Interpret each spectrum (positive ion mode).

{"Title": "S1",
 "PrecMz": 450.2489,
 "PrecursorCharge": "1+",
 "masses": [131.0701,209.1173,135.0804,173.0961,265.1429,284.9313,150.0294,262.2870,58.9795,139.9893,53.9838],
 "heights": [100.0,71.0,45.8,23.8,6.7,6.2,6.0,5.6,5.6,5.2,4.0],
 "annotation": ["C6H11O3+","C12H17O3+","C9H11O+","C12H13O+","C15H21O4+ (loss of C9H15NO3)","","","","","",""]}
ID: Ion C24H36NO7+, likely [M+NH4]+ of C24H32O7; structure open. Class: Benzene and substituted derivatives. Elutes at 292 s.
Possible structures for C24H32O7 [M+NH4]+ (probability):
CCC(=O)OCC(O)COc1ccc(C(C)(C)c2ccc(OCC(O)CO)cc2)cc1 (in silico) (16%)
CC(C)(c1ccc(OCC(O)COCC(O)CO)cc1)c1ccc(OCC2CO2)cc1 (5%)
something else (79%)

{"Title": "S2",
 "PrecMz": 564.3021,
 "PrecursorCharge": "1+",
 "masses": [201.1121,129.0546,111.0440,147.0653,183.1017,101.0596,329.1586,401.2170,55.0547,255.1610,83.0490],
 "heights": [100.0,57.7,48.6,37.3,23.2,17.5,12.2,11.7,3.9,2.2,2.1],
 "annotation": ["C10H17O4+","C6H9O3+","C6H7O2+","C6H11O4+","C10H15O3+","C5H9O2+","C16H25O7+","C20H33O8+ (loss of C6H13NO4)","","",""]}
ID: Ion C26H46NO12+, likely [M+NH4]+ of C26H42O12; structure open. Class: Carboxylic acids and derivatives. Elutes at 300 s.
Possible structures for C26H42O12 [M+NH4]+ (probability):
O=C(O)CCCCC(=O)OCCCCOC(=O)CCCCC(=O)OCCCCOC(=O)CCCCC(=O)O (in silico) (18%)
something else (82%)

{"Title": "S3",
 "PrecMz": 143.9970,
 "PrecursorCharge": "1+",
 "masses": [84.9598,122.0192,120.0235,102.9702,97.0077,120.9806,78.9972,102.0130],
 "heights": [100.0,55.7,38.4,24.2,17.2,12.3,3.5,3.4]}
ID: Not annotated. Elutes at 178 s.

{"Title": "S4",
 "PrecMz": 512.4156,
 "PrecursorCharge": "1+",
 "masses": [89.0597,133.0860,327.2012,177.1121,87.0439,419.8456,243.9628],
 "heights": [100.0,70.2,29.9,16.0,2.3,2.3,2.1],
 "annotation": ["C4H9O2+","C6H13O3+","C14H31O8+ (loss of C12H27N)","C8H17O4+","","",""]}
ID: Ion C26H58NO8+, likely [M+NH4]+ of C26H54O8; structure open. Class: Organooxygen compounds. Elutes at 419 s.
Possible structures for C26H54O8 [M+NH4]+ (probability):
Dodecylheptaglycol, CCCCCCCCCCCCOCCOCCOCCOCCOCCOCCOCCO (30%)
CCCCCCCCCCC(C)OCCOCCOCCOCCOCCOCCOCCO (in silico) (5%)
something else (65%)

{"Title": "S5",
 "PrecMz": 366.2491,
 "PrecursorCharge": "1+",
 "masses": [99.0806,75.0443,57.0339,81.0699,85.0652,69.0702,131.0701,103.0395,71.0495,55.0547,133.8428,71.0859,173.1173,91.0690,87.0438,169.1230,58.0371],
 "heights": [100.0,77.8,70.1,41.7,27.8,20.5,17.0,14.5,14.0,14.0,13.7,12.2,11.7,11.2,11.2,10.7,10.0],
 "annotation": ["C6H11O+","C3H7O2+","C3H5O+","C6H9+","C5H9O+","C5H9+","C6H11O3+","C4H7O3+","C4H7O+","C4H7+","","C5H11+","C9H17O3+ (loss of C8H19NO4)","","C4H7O2+","C10H17O2+ (loss of C7H19NO5)",""]}
ID: Ion C17H36NO7+; neutral C17H32O7, RDBE 2; structure open. Elutes at 193 s.

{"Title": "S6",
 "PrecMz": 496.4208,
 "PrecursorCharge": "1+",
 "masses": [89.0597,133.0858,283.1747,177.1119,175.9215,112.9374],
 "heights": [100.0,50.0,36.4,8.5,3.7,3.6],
 "annotation": ["","","C12H27O7+","","",""]}
ID: Ion C26H58NO7+, likely [M+NH4]+ of C26H54O7; structure open. Class: Organooxygen compounds. Elutes at 467 s.
Possible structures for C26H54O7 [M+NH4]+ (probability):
3,6,9,12,15,18-Hexaoxadotriacontan-1-ol, CCCCCCCCCCCCCCOCCOCCOCCOCCOCCOCCO (30%)
CCCCCCCCCCCCC(C)OCCOCCOCCOCCOCCOCCO (in silico) (7%)
something else (63%)

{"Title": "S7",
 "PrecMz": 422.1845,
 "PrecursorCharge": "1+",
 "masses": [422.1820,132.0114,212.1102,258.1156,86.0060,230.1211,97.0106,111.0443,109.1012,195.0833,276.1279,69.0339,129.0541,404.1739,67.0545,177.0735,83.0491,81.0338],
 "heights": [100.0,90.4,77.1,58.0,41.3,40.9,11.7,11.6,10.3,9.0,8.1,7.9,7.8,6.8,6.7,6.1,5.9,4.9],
 "annotation": ["precursor","C4H6NO2S+","C11H18NOS+","C12H20NO3S+ (loss of C6H12O5)","C3H4NS+","C11H20NO2S+ (loss of C7H12O6)","C5H5S+","C6H7O2+","C8H13+","C11H15OS+","","C4H5O+","C6H9O3+","C18H30NO7S+ (loss of H2O)","C5H7+","C11H13S+","C5H7O+","C5H5O+"]}
ID: The ion is best explained as C18H32NO8S+. Elutes at 163 s.

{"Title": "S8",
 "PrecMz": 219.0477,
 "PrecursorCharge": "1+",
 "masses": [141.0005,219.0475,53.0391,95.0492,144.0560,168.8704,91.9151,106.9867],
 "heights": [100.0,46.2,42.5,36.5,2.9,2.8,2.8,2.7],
 "annotation": ["C6H5O2S+ (loss of C6H6)","precursor","C4H5+ (loss of C8H6O2S)","C6H7O+ (loss of C6H4OS)","","","",""]}
ID: Ion formula C12H11O2S+; adduct and structure open. Class: Benzene and substituted derivatives. Elutes at 285 s.

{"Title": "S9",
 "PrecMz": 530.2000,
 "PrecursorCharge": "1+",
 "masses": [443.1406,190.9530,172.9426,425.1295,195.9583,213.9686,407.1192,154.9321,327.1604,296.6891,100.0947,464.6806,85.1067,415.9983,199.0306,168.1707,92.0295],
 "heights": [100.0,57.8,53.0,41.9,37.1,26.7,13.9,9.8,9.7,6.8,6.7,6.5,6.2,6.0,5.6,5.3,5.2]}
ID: Unknown. Elutes at 254 s.

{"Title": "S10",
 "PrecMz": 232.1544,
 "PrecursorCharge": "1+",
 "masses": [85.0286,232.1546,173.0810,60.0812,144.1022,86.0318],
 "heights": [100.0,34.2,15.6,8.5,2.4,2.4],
 "annotation": ["C4H5O2+ (loss of C7H17NO2)","precursor","C8H13O4+ (loss of C3H9N)","C3H10N+ (loss of C8H12O4)","C7H14NO2+ (loss of C4H8O2)",""]}
ID: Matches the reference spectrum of CAR 4:0: C11H21NO4, ion [M+H]+. Branching and the place of the chain on the backbone are not determined. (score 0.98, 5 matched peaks). Elutes at 36 s.

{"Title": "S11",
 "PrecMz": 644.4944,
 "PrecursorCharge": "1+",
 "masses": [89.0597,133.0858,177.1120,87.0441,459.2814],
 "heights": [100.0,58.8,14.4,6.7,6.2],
 "annotation": ["C4H9O2+","C6H13O3+","C8H17O4+","C4H7O2+","C20H43O11+ (loss of C12H27N)"]}
ID: Ion C32H70NO11+, likely [M+NH4]+ of C32H66O11; structure open. Class: Organooxygen compounds. Elutes at 415 s.
Possible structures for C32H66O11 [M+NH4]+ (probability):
CCCCCCCCCCCCOCCOCCOCCOCCOCCOCCOCCOCCOCCOCCO (37%)
CC(C)CC(C)CC(CC(C)C)OCCOCCOCCOCCOCCOCCOCCOCCOCCOCCO (6%)
CCCCCCCCCCC(C)OCCOCCOCCOCCOCCOCCOCCOCCOCCOCCO (in silico) (4%)
something else (53%)

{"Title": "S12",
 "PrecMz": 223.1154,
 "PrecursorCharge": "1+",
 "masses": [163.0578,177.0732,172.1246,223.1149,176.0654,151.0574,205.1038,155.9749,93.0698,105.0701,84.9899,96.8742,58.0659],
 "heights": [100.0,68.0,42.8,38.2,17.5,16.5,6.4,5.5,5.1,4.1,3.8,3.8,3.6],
 "annotation": ["C10H11S+ (loss of C3H8O)","C11H13S+ (loss of C2H6O)","C13H16+•","precursor","C11H12S+•","C9H11S+ (loss of C4H8O)","C13H17S+ (loss of H2O)","","C7H9+ (loss of C6H10OS)","C8H9+ (loss of C5H10OS)","","",""]}
ID: Ion C13H19OS+, likely [M+H]+ of C13H18OS; structure open. Class: Thiophenols. Elutes at 271 s.

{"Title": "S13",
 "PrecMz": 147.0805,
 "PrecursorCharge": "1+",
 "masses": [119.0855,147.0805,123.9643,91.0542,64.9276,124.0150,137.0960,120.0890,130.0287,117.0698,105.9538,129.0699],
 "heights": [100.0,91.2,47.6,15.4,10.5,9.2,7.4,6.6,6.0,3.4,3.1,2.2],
 "annotation": ["C9H11+ (loss of CO)","precursor","","C7H7+ (loss of C3H4O)","","","","","","","",""]}
ID: Ion formula C10H11O+; adduct and structure open. Class: Benzene and substituted derivatives. Elutes at 368 s.

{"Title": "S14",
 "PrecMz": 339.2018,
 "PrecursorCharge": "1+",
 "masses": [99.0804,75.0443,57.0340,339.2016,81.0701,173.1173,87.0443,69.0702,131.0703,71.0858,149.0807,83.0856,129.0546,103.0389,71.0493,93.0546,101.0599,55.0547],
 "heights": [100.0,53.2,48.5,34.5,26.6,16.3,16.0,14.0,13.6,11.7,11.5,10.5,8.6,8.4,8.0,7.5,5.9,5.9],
 "annotation": ["C6H11O+","C3H7O2+","C3H5O+","precursor","C6H9+","C9H17O3+ (loss of C6H14O5)","C4H7O2+","C5H9+","C6H11O3+","C5H11+","C6H13O4+ (loss of C9H18O4)","C6H11+","C6H9O3+","C4H7O3+","C4H7O+","C3H9O3+","C5H9O2+","C4H7+"]}
ID: Formula C15H30O8 ([M+H]+), rings plus double bonds: 1. No structure assigned. Elutes at 156 s.

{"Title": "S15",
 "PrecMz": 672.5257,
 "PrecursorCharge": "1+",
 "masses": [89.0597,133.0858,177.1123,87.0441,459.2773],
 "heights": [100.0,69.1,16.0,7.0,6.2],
 "annotation": ["C4H9O2+","C6H13O3+","C8H17O4+","C4H7O2+",""]}
ID: Ion C34H74NO11+, likely [M+NH4]+ of C34H70O11; structure open. Class: Organooxygen compounds. Elutes at 461 s.
Possible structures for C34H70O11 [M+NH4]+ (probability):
CCCCCCCCCCCCCCOCCOCCOCCOCCOCCOCCOCCOCCOCCOCCO (28%)
CCCCCCCCCCCCC(C)OCCOCCOCCOCCOCCOCCOCCOCCOCCOCCO (in silico) (5%)
something else (67%)

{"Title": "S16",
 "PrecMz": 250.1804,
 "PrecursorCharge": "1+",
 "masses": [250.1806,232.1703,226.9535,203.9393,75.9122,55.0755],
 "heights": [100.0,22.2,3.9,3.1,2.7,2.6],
 "annotation": ["precursor","C15H22NO+ (loss of H2O)","","","",""]}
ID: Ion formula C15H24NO2+; adduct and structure open. Elutes at 185 s.

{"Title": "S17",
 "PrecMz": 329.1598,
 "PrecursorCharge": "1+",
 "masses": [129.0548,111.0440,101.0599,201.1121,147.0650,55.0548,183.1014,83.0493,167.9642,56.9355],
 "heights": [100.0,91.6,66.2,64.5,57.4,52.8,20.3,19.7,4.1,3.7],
 "annotation": ["C6H9O3+","C6H7O2+","C5H9O2+","C10H17O4+ (loss of C6H8O3)","C6H11O4+ (loss of C10H14O3)","C4H7+","C10H15O3+ (loss of C6H10O4)","C5H7O+","",""]}
ID: Ion formula C16H25O7+; adduct and structure open. Elutes at 234 s.
Possible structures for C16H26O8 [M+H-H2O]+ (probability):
6-[4-(5-carboxypentanoyloxy)butoxy]-6-oxohexanoic acid, O=C(O)CCCCC(=O)OCCCCOC(=O)CCCCC(=O)O (31%)
6-[3-(5-carboxypentanoyloxy)butoxy]-6-oxohexanoic acid, CC(CCOC(=O)CCCCC(=O)O)OC(=O)CCCCC(=O)O (12%)
CC(COC(=O)CCCCC(=O)O)COC(=O)CCCCC(=O)O (12%)
something else (45%)

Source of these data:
Species: Homo sapiens
MS platform: Q Exactive
Preparation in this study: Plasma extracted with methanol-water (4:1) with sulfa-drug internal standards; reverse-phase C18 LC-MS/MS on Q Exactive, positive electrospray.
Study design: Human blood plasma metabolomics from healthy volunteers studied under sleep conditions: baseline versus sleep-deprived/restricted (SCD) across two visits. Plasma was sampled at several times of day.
Time: Visit2
Method: C18 positive mode Q Exactive
Material: blood plasma
Clinical group: sleep deprivation
Sampling clock time: 17:20
Extract: methanol-water (4:1)
Project: ONR Primary - Human-Plasma
Accession: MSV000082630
